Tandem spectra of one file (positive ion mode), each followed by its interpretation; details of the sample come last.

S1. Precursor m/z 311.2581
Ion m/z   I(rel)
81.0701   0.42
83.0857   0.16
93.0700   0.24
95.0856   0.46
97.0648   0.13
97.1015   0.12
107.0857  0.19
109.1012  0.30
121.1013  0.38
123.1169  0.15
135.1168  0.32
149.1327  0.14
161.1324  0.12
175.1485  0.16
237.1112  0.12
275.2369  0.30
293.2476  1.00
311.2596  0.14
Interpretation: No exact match. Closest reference: FA 20:2 ([M+H]+ 309.2788), shifted by +1.9793 (+O -CH2). 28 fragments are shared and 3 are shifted. Likely C19H34O3, observed as [M+H]+. The scaffold is a hypothesis. tR 645 s.
Peak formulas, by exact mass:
- 81.0701: C6H9+
- 83.0857: C6H11+
- 93.0700: C7H9+
- 95.0856: C7H11+
- 97.0648: C6H9O+
- 97.1015: C7H13+
- 107.0857: C8H11+
- 109.1012: C8H13+
- 121.1013: C9H13+
- 123.1169: C9H15+
- 135.1168: C10H15+
- 149.1327: C11H17+
- 161.1324: C12H17+
- 275.2369: C19H31O+ (2 H2O lost)
- 293.2476: C19H33O2+ (H2O lost)
- 311.2596: C19H35O3+ (precursor)

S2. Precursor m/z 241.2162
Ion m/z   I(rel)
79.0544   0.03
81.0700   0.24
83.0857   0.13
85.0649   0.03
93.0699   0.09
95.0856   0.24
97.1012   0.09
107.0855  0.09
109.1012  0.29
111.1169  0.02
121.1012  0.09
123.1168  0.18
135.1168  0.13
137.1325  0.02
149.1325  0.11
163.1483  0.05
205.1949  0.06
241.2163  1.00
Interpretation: The ion is C15H29O2+. (p = 1.00). tR 619 s.
Peak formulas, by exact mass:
- 79.0544: C6H7+
- 81.0700: C6H9+
- 83.0857: C6H11+
- 85.0649: C5H9O+
- 93.0699: C7H9+
- 95.0856: C7H11+
- 97.1012: C7H13+
- 107.0855: C8H11+
- 109.1012: C8H13+
- 111.1169: C8H15+
- 121.1012: C9H13+
- 123.1168: C9H15+
- 137.1325: C10H17+
- 163.1483: C12H19+ (C3H10O2 lost)
- 205.1949: C15H25+ (2 H2O lost)
- 241.2163: C15H29O2+ (precursor)

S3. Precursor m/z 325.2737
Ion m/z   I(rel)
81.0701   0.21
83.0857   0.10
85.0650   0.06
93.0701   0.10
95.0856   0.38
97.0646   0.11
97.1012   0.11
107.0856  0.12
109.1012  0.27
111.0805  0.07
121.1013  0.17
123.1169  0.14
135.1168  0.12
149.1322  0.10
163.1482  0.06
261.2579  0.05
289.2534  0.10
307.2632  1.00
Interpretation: Level 3: related to FA 20:2, with +O (+15.9949 Da). (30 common, 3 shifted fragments) That gives C20H36O3 ([M+H]+). Reads as an extra oxygen (hydroxylated or oxidized form). The scaffold is a hypothesis. tR 650 s.
Peak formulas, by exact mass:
- 81.0701: C6H9+
- 83.0857: C6H11+
- 85.0650: C5H9O+
- 93.0701: C7H9+
- 95.0856: C7H11+
- 97.0646: C6H9O+
- 97.1012: C7H13+
- 107.0856: C8H11+
- 109.1012: C8H13+
- 111.0805: C7H11O+
- 121.1013: C9H13+
- 123.1169: C9H15+
- 135.1168: C10H15+
- 149.1322: C11H17+
- 163.1482: C12H19+
- 289.2534: C20H33O+ (2 H2O lost)
- 307.2632: C20H35O2+ (H2O lost)

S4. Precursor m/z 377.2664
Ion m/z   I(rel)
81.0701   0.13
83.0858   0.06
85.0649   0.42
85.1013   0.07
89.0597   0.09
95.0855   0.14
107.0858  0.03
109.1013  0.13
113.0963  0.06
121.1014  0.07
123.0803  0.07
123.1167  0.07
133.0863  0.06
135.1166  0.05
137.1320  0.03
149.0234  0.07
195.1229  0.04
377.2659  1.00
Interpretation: The ion is C21H38NaO4+. This ion alone may not settle the call. (p = 0.93). tR 652 s.
Peak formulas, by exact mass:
- 81.0701: C6H9+
- 83.0858: C6H11+
- 85.0649: C5H9O+
- 85.1013: C6H13+
- 95.0855: C7H11+
- 107.0858: C8H11+
- 109.1013: C8H13+
- 113.0963: C7H13O+
- 121.1014: C9H13+
- 123.0803: C8H11O+
- 123.1167: C9H15+
- 135.1166: C10H15+
- 137.1320: C10H17+
- 377.2659: C21H38NaO4+ (precursor)

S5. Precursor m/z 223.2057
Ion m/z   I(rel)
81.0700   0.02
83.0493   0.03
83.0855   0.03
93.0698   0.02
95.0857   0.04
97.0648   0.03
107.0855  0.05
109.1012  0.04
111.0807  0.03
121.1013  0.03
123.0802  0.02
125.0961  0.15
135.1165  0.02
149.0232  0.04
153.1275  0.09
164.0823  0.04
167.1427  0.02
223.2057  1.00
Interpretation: Ion C15H27O+, likely [M+H]+ of C15H26O; structure open. (p = 0.97). tR 653 s.
Structure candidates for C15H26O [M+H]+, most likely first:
- 3-heptyl-5,5-dimethylcyclohex-2-en-1-one, CCCCCCCC1=CC(=O)CC(C)(C)C1: 0.43
- something else: 0.57
Peak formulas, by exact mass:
- 81.0700: C6H9+
- 83.0493: C5H7O+
- 83.0855: C6H11+
- 93.0698: C7H9+
- 95.0857: C7H11+
- 97.0648: C6H9O+
- 107.0855: C8H11+
- 109.1012: C8H13+
- 111.0807: C7H11O+
- 121.1013: C9H13+
- 123.0802: C8H11O+
- 125.0961: C8H13O+ (C7H14 lost)
- 135.1165: C10H15+ (C5H12O lost)
- 153.1275: C10H17O+ (C5H10 lost)
- 167.1427: C11H19O+ (C4H8 lost)
- 223.2057: C15H27O+ (precursor)

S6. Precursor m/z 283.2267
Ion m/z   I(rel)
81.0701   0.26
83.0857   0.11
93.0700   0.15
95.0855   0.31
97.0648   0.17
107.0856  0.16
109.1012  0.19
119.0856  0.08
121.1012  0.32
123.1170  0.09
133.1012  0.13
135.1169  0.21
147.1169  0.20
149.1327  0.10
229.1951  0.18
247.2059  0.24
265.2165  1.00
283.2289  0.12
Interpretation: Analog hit: FA 18:2;O | [M+H]+ | delta -14.0157 | -CH2. (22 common, 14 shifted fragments) So [M+H]+ of C17H30O3. Likely change: one CH2 fewer (demethylated form or lower homolog). Treat the relationship as a lead only. tR 620 s.
Peak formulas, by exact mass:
- 81.0701: C6H9+
- 83.0857: C6H11+
- 93.0700: C7H9+
- 95.0855: C7H11+
- 97.0648: C6H9O+
- 107.0856: C8H11+
- 109.1012: C8H13+
- 119.0856: C9H11+
- 121.1012: C9H13+
- 123.1170: C9H15+
- 133.1012: C10H13+
- 135.1169: C10H15+
- 147.1169: C11H15+
- 149.1327: C11H17+
- 229.1951: C17H25+ (3 H2O lost)
- 247.2059: C17H27O+ (2 H2O lost)
- 265.2165: C17H29O2+ (H2O lost)
- 283.2289: C17H31O3+ (precursor)

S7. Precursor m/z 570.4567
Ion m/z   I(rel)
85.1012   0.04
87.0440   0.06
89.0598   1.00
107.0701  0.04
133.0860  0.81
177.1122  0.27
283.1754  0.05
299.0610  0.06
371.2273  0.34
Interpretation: Ion C29H64NO9+, likely [M+NH4]+ of C29H60O9; structure open. Class: Organooxygen compounds. (p = 0.94). tR 662 s.
Structure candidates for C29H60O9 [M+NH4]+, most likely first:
- CCCCCCCCCCCC(C)OCCOCCOCCOCCOCCOCCOCCOCCO: 0.26
- CCCCCCCCCCCCCOCCOCCOCCOCCOCCOCCOCCOCCO: 0.14
- CCCCCCCCCCC(CC)OCCOCCOCCOCCOCCOCCOCCOCCO (in silico): 0.04
- CCCCCCC(CCCCCC)OCCOCCOCCOCCOCCOCCOCCOCCO (in silico): 0.03
- something else: 0.53
Peak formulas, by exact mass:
- 85.1012: C6H13+
- 87.0440: C4H7O2+
- 89.0598: C4H9O2+
- 107.0701: C4H11O3+
- 133.0860: C6H13O3+
- 177.1122: C8H17O4+
- 283.1754: C12H27O7+
- 371.2273: C16H35O9+

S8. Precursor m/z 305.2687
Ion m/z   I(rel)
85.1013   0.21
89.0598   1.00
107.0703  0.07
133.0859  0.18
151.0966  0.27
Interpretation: The ion is C17H37O4+. Class: Organooxygen compounds. (p = 1.00). tR 640 s.
Peak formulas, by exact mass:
- 85.1013: C6H13+
- 107.0703: C4H11O3+
- 151.0966: C6H15O4+

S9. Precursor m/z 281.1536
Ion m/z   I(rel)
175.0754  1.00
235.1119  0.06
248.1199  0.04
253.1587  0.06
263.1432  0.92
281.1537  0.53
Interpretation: The ion is C19H21O2+. (p = 1.00). tR 619 s.
Peak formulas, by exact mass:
- 175.0754: C11H11O2+
- 235.1119: C17H15O+ (C2H6O lost)
- 253.1587: C18H21O+ (CO lost)
- 263.1432: C19H19O+ (H2O lost)
- 281.1537: C19H21O2+ (precursor)

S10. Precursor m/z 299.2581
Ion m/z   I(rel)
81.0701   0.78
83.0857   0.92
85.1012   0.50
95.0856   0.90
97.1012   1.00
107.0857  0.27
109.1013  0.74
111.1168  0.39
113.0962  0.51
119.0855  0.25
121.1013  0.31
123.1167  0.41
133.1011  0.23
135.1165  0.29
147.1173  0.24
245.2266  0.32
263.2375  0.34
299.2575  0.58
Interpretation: Level 3: related to FA 18:2, with +H2O (+18.0106 Da). (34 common, 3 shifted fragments) Ion formula C18H35O3+. Most simply water added: a hydrated form, or a less dehydrated ion of the same compound, position undetermined. The scaffold is a hypothesis. tR 645 s.
Peak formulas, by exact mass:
- 81.0701: C6H9+
- 83.0857: C6H11+
- 85.1012: C6H13+
- 95.0856: C7H11+
- 97.1012: C7H13+
- 107.0857: C8H11+
- 109.1013: C8H13+
- 111.1168: C8H15+
- 113.0962: C7H13O+
- 119.0855: C9H11+
- 121.1013: C9H13+
- 123.1167: C9H15+
- 133.1011: C10H13+
- 135.1165: C10H15+
- 147.1173: C11H15+
- 245.2266: C18H29+ (3 H2O lost)
- 263.2375: C18H31O+ (2 H2O lost)
- 299.2575: C18H35O3+ (precursor)

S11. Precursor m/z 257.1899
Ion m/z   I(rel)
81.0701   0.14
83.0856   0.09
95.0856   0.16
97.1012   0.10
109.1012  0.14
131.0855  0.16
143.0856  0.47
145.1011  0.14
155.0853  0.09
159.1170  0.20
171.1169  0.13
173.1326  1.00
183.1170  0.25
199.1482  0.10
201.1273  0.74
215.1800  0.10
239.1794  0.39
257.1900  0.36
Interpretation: The ion is C18H25O+. (p = 1.00). tR 637 s.
Peak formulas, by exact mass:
- 81.0701: C6H9+
- 83.0856: C6H11+
- 95.0856: C7H11+
- 97.1012: C7H13+
- 109.1012: C8H13+
- 131.0855: C10H11+
- 143.0856: C11H11+
- 145.1011: C11H13+
- 155.0853: C12H11+
- 159.1170: C12H15+ (C6H10O lost)
- 171.1169: C13H15+ (C5H10O lost)
- 173.1326: C13H17+ (C5H8O lost)
- 183.1170: C14H15+ (C4H10O lost)
- 199.1482: C15H19+ (C3H6O lost)
- 201.1273: C14H17O+ (C4H8 lost)
- 215.1800: C16H23+ (C2H2O lost)
- 239.1794: C18H23+ (H2O lost)
- 257.1900: C18H25O+ (precursor)

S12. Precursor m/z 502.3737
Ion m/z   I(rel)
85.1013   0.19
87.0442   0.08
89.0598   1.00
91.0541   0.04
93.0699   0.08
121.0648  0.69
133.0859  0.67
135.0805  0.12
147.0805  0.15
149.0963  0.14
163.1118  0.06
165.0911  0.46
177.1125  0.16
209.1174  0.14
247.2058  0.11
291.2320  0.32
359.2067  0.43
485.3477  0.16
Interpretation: The ion is C27H52NO7+. Class: Benzene and substituted derivatives. (p = 1.00). tR 646 s.
Peak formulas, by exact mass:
- 85.1013: C6H13+
- 87.0442: C4H7O2+
- 91.0541: C7H7+
- 93.0699: C7H9+
- 121.0648: C8H9O+
- 135.0805: C9H11O+
- 147.0805: C10H11O+
- 149.0963: C10H13O+
- 163.1118: C11H15O+
- 165.0911: C10H13O2+
- 209.1174: C12H17O3+
- 247.2058: C17H27O+
- 359.2067: C18H31O7+
- 485.3477: C27H49O7+ (NH3 lost)

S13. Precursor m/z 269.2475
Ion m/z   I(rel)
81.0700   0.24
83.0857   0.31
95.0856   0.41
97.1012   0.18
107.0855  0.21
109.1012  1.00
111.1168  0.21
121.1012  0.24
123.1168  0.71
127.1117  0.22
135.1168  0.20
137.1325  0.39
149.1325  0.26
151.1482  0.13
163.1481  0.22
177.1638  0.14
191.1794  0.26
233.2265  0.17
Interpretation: Ion C17H33O2+, likely [M+H]+ of C17H32O2; structure open. (p = 0.83). tR 632 s.
Peak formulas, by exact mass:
- 81.0700: C6H9+
- 83.0857: C6H11+
- 95.0856: C7H11+
- 97.1012: C7H13+
- 107.0855: C8H11+
- 109.1012: C8H13+
- 111.1168: C8H15+
- 121.1012: C9H13+
- 123.1168: C9H15+
- 127.1117: C8H15O+
- 135.1168: C10H15+
- 137.1325: C10H17+
- 151.1482: C11H19+
- 191.1794: C14H23+ (C3H10O2 lost)
- 233.2265: C17H29+ (2 H2O lost)

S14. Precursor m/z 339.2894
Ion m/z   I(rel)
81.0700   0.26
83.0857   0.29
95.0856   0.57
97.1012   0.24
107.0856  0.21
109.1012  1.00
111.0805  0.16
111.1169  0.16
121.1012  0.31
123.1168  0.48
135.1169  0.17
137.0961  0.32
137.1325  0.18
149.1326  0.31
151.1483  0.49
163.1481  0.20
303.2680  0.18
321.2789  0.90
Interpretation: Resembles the [M+H]+ spectrum of FA 18:2 (m/z 281.2475); the precursor differs by +C3H6O. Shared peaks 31, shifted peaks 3. That gives C21H38O3 ([M+H]+). The formula is firmer than the structure. tR 647 s.
Peak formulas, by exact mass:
- 81.0700: C6H9+
- 83.0857: C6H11+
- 95.0856: C7H11+
- 97.1012: C7H13+
- 107.0856: C8H11+
- 109.1012: C8H13+
- 111.0805: C7H11O+
- 111.1169: C8H15+
- 121.1012: C9H13+
- 123.1168: C9H15+
- 135.1169: C10H15+
- 137.0961: C9H13O+
- 137.1325: C10H17+
- 149.1326: C11H17+
- 151.1483: C11H19+
- 163.1481: C12H19+
- 303.2680: C21H35O+ (2 H2O lost)
- 321.2789: C21H37O2+ (H2O lost)

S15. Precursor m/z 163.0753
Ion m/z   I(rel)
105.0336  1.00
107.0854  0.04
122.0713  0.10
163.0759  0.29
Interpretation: The ion is C10H11O2+. (p = 1.00). tR 630 s.
Structure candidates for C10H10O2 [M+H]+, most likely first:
- Allyl benzoate, C=CCOC(=O)c1ccccc1: 0.26
- Benzoylacetone, CC(=O)CC(=O)c1ccccc1: 0.10
- cyclopropyl benzoate, O=C(OC1CC1)c1ccccc1: 0.06
- something else: 0.58
Peak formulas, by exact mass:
- 105.0336: C7H5O+ (C3H6O lost)
- 107.0854: C8H11+ (C2O2 lost)
- 163.0759: C10H11O2+ (precursor)

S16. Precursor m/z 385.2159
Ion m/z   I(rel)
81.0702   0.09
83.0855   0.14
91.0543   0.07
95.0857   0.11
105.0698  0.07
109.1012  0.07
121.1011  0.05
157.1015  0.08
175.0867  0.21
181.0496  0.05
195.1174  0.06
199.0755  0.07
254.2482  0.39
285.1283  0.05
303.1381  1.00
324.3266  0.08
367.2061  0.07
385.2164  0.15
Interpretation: Level 4: C19H32N2O4S | [M+H]+. tR 662 s.
Peak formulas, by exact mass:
- 81.0702: C6H9+
- 83.0855: C6H11+
- 91.0543: C7H7+
- 95.0857: C7H11+
- 105.0698: C8H9+
- 109.1012: C8H13+
- 121.1011: C9H13+
- 157.1015: C12H13+
- 175.0867: C10H11N2O+
- 181.0496: C9H9O4+
- 195.1174: C15H15+
- 254.2482: C16H32NO+
- 303.1381: C13H23N2O4S+ (C6H10 lost)
- 367.2061: C19H31N2O3S+ (H2O lost)
- 385.2164: C19H33N2O4S+ (precursor)

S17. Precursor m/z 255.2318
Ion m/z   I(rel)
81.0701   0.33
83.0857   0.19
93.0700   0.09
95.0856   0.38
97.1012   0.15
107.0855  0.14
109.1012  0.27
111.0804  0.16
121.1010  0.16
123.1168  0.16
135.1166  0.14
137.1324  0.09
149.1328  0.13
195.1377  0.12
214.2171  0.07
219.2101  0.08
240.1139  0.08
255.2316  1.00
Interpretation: The ion is C16H31O2+. (p = 1.00). tR 635 s.
Peak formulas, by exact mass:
- 81.0701: C6H9+
- 83.0857: C6H11+
- 93.0700: C7H9+
- 95.0856: C7H11+
- 97.1012: C7H13+
- 107.0855: C8H11+
- 109.1012: C8H13+
- 111.0804: C7H11O+
- 121.1010: C9H13+
- 123.1168: C9H15+
- 135.1166: C10H15+
- 137.1324: C10H17+
- 219.2101: C16H27+ (2 H2O lost)
- 255.2316: C16H31O2+ (precursor)

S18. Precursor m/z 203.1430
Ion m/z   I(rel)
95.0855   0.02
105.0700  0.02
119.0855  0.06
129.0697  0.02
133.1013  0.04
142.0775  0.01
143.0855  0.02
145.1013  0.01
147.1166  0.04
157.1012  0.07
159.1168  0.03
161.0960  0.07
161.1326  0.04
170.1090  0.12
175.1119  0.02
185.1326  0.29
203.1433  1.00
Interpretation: Ion C14H19O+, likely [M+H]+ of C14H18O; structure open. (p = 0.70). tR 625 s.
Peak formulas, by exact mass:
- 95.0855: C7H11+
- 105.0700: C8H9+ (C6H10O lost)
- 119.0855: C9H11+ (C5H8O lost)
- 129.0697: C10H9+ (C4H10O lost)
- 133.1013: C10H13+ (C4H6O lost)
- 143.0855: C11H11+ (C3H8O lost)
- 145.1013: C11H13+ (C3H6O lost)
- 147.1166: C11H15+ (C3H4O lost)
- 157.1012: C12H13+ (C2H6O lost)
- 159.1168: C12H15+ (C2H4O lost)
- 161.0960: C11H13O+ (C3H6 lost)
- 161.1326: C12H17+ (C2H2O lost)
- 170.1090: C13H14+•
- 175.1119: C12H15O+ (C2H4 lost)
- 185.1326: C14H17+ (H2O lost)
- 203.1433: C14H19O+ (precursor)

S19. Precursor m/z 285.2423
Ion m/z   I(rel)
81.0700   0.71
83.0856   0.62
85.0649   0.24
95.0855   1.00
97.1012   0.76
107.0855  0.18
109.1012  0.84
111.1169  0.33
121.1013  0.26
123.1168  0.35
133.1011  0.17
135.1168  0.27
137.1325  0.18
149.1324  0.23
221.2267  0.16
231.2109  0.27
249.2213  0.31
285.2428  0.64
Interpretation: Level 3: related to FA 16:1, with +CH2O (+30.0106 Da). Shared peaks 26, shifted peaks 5. Formula C17H32O3, [M+H]+. The scaffold is a hypothesis. tR 632 s.
Peak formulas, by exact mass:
- 81.0700: C6H9+
- 83.0856: C6H11+
- 85.0649: C5H9O+
- 95.0855: C7H11+
- 97.1012: C7H13+
- 107.0855: C8H11+
- 109.1012: C8H13+
- 111.1169: C8H15+
- 121.1013: C9H13+
- 123.1168: C9H15+
- 135.1168: C10H15+
- 137.1325: C10H17+
- 149.1324: C11H17+
- 249.2213: C17H29O+ (2 H2O lost)
- 285.2428: C17H33O3+ (precursor)

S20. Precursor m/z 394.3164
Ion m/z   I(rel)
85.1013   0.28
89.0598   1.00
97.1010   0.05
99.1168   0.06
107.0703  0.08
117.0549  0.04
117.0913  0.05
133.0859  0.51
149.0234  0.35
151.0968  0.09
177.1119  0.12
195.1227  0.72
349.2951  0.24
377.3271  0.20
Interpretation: Ion C20H44NO6+, likely [M+NH4]+ of C20H40O6; structure open. Class: Carboxylic acids and derivatives. (p = 0.92). tR 659 s.
Structure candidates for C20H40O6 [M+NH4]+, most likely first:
- CCCCCCCCCCCOCCOCCOCCOCCOC=O (in silico): 0.11
- CCCCCCCCC=COCCOCCOCCOCCOCCO (in silico): 0.03
- something else: 0.86
Peak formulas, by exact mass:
- 85.1013: C6H13+
- 89.0598: C4H9O2+
- 97.1010: C7H13+
- 99.1168: C7H15+
- 107.0703: C4H11O3+
- 117.0549: C5H9O3+
- 117.0913: C6H13O2+
- 133.0859: C6H13O3+
- 151.0968: C6H15O4+
- 177.1119: C8H17O4+
- 195.1227: C8H19O5+
- 349.2951: C19H41O5+ (CH3NO lost)

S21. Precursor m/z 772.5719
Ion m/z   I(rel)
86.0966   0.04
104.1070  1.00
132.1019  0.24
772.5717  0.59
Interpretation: Tentative composition C46H78NO8+. tR 651 s.
Peak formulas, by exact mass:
- 86.0966: C5H12N+
- 104.1070: C5H14NO+
- 132.1019: C6H14NO2+
- 772.5717: C46H78NO8+ (precursor)

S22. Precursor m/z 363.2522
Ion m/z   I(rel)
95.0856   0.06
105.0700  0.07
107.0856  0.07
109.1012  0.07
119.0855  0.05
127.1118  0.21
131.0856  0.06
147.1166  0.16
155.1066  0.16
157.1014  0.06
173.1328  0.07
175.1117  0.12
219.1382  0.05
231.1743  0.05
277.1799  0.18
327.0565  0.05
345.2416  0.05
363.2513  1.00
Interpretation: The ion is C22H35O4+. (p = 1.00). tR 617 s.
Peak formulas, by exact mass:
- 95.0856: C7H11+
- 105.0700: C8H9+
- 107.0856: C8H11+
- 109.1012: C8H13+
- 119.0855: C9H11+
- 127.1118: C8H15O+
- 131.0856: C10H11+
- 147.1166: C11H15+
- 155.1066: C9H15O2+
- 157.1014: C12H13+
- 173.1328: C13H17+
- 175.1117: C12H15O+
- 219.1382: C14H19O2+
- 231.1743: C16H23O+
- 277.1799: C17H25O3+ (C5H10O lost)
- 345.2416: C22H33O3+ (H2O lost)
- 363.2513: C22H35O4+ (precursor)

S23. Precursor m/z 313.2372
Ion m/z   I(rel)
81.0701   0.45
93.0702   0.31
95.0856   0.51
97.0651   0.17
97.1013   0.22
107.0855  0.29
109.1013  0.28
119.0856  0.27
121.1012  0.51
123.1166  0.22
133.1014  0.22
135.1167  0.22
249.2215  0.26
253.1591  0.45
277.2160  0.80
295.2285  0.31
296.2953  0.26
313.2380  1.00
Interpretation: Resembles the [M+H-H2O]+ spectrum of FA 18:2;O3 (m/z 311.2217); the precursor differs by +H2. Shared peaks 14, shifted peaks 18. That gives C18H33O4+. The formula is firmer than the structure. tR 618 s.
Peak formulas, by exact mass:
- 81.0701: C6H9+
- 93.0702: C7H9+
- 95.0856: C7H11+
- 97.0651: C6H9O+
- 97.1013: C7H13+
- 107.0855: C8H11+
- 109.1013: C8H13+
- 119.0856: C9H11+
- 121.1012: C9H13+
- 123.1166: C9H15+
- 133.1014: C10H13+
- 135.1167: C10H15+
- 277.2160: C18H29O2+ (2 H2O lost)
- 313.2380: C18H33O4+ (precursor)

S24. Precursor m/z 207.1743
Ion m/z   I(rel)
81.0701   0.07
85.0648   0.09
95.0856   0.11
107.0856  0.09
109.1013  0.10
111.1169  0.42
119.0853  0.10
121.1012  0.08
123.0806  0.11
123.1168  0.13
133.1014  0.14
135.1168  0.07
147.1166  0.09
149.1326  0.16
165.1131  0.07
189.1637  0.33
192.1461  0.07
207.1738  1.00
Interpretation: Ion C14H23O+, likely [M+H]+ of C14H22O; structure open. (p = 0.78). tR 637 s.
Peak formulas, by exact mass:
- 81.0701: C6H9+
- 85.0648: C5H9O+
- 95.0856: C7H11+
- 107.0856: C8H11+
- 109.1013: C8H13+ (C6H10O lost)
- 111.1169: C8H15+ (C6H8O lost)
- 119.0853: C9H11+ (C5H12O lost)
- 121.1012: C9H13+ (C5H10O lost)
- 123.0806: C8H11O+ (C6H12 lost)
- 123.1168: C9H15+ (C5H8O lost)
- 133.1014: C10H13+ (C4H10O lost)
- 135.1168: C10H15+ (C4H8O lost)
- 147.1166: C11H15+ (C3H8O lost)
- 149.1326: C11H17+ (C3H6O lost)
- 189.1637: C14H21+ (H2O lost)
- 207.1738: C14H23O+ (precursor)

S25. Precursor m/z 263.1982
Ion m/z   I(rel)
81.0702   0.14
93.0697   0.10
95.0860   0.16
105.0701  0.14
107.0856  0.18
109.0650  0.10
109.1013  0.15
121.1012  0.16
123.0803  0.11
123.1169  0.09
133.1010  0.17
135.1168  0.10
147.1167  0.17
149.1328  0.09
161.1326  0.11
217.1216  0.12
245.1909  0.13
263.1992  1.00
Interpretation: The ion is C15H28NaO2+. This ion alone may not settle the call. (p = 0.95). tR 619 s.
Peak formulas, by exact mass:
- 81.0702: C6H9+
- 93.0697: C7H9+
- 95.0860: C7H11+
- 105.0701: C8H9+
- 107.0856: C8H11+
- 109.0650: C7H9O+
- 109.1013: C8H13+
- 121.1012: C9H13+
- 123.0803: C8H11O+
- 123.1169: C9H15+
- 133.1010: C10H13+
- 135.1168: C10H15+
- 149.1328: C11H17+
- 161.1326: C12H17+
- 263.1992: C15H28NaO2+ (precursor)

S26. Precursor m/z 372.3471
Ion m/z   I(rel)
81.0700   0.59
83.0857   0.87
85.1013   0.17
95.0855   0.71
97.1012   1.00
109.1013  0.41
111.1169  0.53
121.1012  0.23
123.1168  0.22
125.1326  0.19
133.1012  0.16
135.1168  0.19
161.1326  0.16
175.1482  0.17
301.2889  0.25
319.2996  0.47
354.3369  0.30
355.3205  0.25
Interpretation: The ion is C22H46NO3+. (p = 1.00). tR 631 s.
Peak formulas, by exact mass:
- 81.0700: C6H9+
- 83.0857: C6H11+
- 85.1013: C6H13+
- 95.0855: C7H11+
- 97.1012: C7H13+
- 109.1013: C8H13+
- 111.1169: C8H15+
- 121.1012: C9H13+
- 123.1168: C9H15+
- 125.1326: C9H17+
- 133.1012: C10H13+
- 135.1168: C10H15+
- 161.1326: C12H17+
- 175.1482: C13H19+
- 301.2889: C22H37+ (H9NO3 lost)
- 319.2996: C22H39O+ (2 H2O + NH3 lost)
- 354.3369: C22H44NO2+ (H2O lost)
- 355.3205: C22H43O3+ (NH3 lost)

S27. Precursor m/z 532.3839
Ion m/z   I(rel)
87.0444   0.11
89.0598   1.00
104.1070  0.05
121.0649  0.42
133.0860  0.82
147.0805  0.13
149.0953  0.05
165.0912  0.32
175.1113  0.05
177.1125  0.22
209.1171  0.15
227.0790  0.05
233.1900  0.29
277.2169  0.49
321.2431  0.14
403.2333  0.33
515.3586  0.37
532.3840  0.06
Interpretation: The ion is C28H54NO8+. Class: Benzene and substituted derivatives. (p = 1.00). tR 626 s.
Peak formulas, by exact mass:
- 87.0444: C4H7O2+
- 121.0649: C8H9O+
- 147.0805: C10H11O+
- 149.0953: C10H13O+
- 165.0912: C10H13O2+
- 175.1113: C12H15O+
- 209.1171: C12H17O3+
- 233.1900: C16H25O+
- 277.2169: C18H29O2+
- 403.2333: C20H35O8+
- 515.3586: C28H51O8+ (NH3 lost)
- 532.3840: C28H54NO8+ (precursor)

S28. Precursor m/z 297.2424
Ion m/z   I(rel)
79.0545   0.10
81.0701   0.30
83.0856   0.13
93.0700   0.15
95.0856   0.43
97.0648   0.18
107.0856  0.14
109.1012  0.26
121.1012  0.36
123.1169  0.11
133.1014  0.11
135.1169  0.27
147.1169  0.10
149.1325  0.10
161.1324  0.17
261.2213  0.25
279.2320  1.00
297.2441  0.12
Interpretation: The ion is C18H33O3+. (p = 1.00). tR 633 s.
Peak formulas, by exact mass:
- 79.0545: C6H7+
- 81.0701: C6H9+
- 83.0856: C6H11+
- 93.0700: C7H9+
- 95.0856: C7H11+
- 97.0648: C6H9O+
- 107.0856: C8H11+
- 109.1012: C8H13+
- 121.1012: C9H13+
- 123.1169: C9H15+
- 133.1014: C10H13+
- 135.1169: C10H15+
- 147.1169: C11H15+
- 149.1325: C11H17+
- 161.1324: C12H17+
- 261.2213: C18H29O+ (2 H2O lost)
- 279.2320: C18H31O2+ (H2O lost)
- 297.2441: C18H33O3+ (precursor)

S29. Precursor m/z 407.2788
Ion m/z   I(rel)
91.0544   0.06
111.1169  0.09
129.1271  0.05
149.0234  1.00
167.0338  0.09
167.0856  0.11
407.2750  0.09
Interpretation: Ion C24H39O5+, likely [M+H]+ of C24H38O5; structure open. (p = 0.89). tR 659 s.
Peak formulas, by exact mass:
- 91.0544: C7H7+
- 111.1169: C8H15+
- 129.1271: C8H17O+
- 149.0234: C8H5O3+
- 167.0338: C8H7O4+
- 167.0856: C13H11+
- 407.2750: C24H39O5+ (precursor)

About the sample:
Source given for the study: environmental samples
Instrument: Q Exactive
Extract: solid phase extraction (PPL), methanol
Method: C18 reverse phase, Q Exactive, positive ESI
Setting: AMZ
Material: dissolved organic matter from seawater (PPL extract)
Latitude and longitude as deposited: 18.50 N, 108.50 W
Dataset: Lab ETNP 2017 and 2018
